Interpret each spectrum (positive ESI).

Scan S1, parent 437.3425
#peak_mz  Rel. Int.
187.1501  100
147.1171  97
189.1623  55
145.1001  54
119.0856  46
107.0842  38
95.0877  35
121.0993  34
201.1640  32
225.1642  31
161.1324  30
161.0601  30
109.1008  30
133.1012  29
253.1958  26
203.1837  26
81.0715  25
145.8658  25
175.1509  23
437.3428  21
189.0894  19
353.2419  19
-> Ion formula C30H45O2+; adduct and structure open. Likely class: Prenol lipids. Confidence 0.90. Retention 280 s.

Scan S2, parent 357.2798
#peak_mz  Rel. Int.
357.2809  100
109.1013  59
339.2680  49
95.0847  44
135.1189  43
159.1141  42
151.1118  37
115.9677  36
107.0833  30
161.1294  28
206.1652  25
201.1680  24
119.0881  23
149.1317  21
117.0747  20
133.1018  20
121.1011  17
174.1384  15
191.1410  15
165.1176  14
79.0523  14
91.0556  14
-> Ion formula C24H37O2+; adduct and structure open. Confidence 0.98. Retention 282 s.

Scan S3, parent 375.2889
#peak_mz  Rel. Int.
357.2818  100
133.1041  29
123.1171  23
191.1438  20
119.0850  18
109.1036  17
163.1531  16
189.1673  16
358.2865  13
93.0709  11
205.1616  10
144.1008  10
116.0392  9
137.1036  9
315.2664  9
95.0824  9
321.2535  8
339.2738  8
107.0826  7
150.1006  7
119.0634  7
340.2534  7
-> Ion formula C24H39O3+; adduct and structure open. Confidence 0.99. Retention 262 s.

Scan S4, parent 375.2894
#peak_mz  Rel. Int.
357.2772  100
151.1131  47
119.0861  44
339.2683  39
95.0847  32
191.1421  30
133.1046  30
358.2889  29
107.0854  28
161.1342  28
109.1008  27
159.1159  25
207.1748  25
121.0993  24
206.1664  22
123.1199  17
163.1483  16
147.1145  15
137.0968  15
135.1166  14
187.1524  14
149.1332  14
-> Ion formula C24H39O3+; adduct and structure open. Confidence 0.99. Retention 282 s.
Possible structures for C24H38O3 [M+H]+ (probability): CC(=O)C1CCC2(C)C1C(O)CC1C3(C)CCC(=O)C(C)(C)C3CCC12C (36%) | not listed (64%)

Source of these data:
Instrument: Maxis II HD Bruker q-TOF
Run type: standard
Title: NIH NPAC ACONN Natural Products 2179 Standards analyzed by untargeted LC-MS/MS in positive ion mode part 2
Keywords: Standards, Natural Products, NIH, Spectral libraries, Pure compounds
